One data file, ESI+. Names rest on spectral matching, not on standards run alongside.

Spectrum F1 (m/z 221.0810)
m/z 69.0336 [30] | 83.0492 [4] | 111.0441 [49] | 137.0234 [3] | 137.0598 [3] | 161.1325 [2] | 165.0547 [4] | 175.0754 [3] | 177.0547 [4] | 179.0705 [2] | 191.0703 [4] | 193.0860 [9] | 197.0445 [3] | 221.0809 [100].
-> The ion is C12H13O4+. Observed at 318 s.

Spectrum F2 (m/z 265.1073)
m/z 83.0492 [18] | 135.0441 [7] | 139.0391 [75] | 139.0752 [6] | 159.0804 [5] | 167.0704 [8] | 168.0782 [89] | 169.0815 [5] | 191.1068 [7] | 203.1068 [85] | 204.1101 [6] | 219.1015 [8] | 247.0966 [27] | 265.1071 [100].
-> The ion is C14H17O5+. Observed at 320 s.

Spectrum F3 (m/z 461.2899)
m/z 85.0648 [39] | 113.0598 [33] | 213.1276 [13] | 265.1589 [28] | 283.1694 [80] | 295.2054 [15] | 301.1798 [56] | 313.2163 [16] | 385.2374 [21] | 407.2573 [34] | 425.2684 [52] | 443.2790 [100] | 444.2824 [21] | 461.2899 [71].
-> The ion is C27H41O6+. Observed at 314 s.

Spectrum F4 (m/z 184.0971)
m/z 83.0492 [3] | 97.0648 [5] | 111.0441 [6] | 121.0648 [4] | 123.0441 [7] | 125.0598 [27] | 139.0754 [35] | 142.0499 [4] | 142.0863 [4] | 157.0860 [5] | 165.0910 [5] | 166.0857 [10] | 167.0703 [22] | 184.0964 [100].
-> C9H14NO3+; most likely C9H13NO3 as [M+H]+. No structure assigned. Observed at 313 s.
Chance of each structure for C9H13NO3 [M+H]+: 20% 3-Aipta, CC(=O)C1=C(O)C(C(C)C)NC1=O | 80% something else

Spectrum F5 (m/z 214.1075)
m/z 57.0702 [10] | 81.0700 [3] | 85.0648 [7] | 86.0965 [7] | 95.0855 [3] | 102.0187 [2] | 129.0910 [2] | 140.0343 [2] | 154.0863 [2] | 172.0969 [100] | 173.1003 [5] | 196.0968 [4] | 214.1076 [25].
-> The ion is C10H16NO4+. Observed at 307 s.

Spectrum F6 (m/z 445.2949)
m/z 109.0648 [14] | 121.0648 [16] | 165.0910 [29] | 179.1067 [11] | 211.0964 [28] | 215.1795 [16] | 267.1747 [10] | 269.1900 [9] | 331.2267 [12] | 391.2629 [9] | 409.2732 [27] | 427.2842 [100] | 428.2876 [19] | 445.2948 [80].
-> The ion is C27H41O5+. Observed at 317 s.

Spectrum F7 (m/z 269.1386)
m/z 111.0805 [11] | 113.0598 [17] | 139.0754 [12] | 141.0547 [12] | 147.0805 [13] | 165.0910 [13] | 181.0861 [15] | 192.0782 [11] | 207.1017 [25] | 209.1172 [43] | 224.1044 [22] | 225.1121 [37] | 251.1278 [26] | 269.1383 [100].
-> Level 4: C14H21O5+. Observed at 313 s.

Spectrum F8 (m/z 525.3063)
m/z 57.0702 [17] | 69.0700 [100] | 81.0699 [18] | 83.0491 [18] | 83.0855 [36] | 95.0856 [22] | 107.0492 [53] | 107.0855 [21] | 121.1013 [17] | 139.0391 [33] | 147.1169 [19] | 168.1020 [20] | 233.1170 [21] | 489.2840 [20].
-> The ion is C28H45O9+. Observed at 320 s.

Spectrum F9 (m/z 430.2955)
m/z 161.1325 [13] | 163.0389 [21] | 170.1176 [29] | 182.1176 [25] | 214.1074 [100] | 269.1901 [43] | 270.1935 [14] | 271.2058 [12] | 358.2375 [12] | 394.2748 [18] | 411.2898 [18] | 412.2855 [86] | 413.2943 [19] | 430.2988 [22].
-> Level 3: C26H39NO4 | [M+H]+ | CCC(C)c1c(O)c(C(=O)C2C3C(C)CC(C)CC3C=CC2C2(C)OC2C)c(O)n1C or isomer. Observed at 318 s.

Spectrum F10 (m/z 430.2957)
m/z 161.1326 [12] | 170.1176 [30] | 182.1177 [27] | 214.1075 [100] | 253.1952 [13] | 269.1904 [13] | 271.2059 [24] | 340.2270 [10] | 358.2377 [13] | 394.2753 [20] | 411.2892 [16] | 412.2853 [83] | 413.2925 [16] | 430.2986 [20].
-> C26H39NO4, [M+H]+: CCC(C)c1c(O)c(C(=O)C2C3C(C)CC(C)CC3C=CC2C2(C)OC2C)c(O)n1C or an isomer (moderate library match). Observed at 306 s.

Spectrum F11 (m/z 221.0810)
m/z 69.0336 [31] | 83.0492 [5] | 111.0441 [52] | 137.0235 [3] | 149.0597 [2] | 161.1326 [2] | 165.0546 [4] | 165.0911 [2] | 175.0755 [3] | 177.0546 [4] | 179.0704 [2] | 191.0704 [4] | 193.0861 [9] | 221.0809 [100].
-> The ion is C12H13O4+. Observed at 307 s.

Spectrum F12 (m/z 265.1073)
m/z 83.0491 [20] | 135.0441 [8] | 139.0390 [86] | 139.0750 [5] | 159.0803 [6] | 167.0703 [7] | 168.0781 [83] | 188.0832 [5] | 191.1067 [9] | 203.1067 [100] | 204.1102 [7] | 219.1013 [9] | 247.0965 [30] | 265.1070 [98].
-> The ion is C14H17O5+. Observed at 309 s.

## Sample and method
Sample origin: Alternaria
MS platform: Q Exactive
This injection: method: C18 reverse phase, positive ESI, Q Exactive; time: 3 weeks; extract: ethyl acetate; material: fungal culture extract
Study: Chemical and Genetic Fungal Diversity
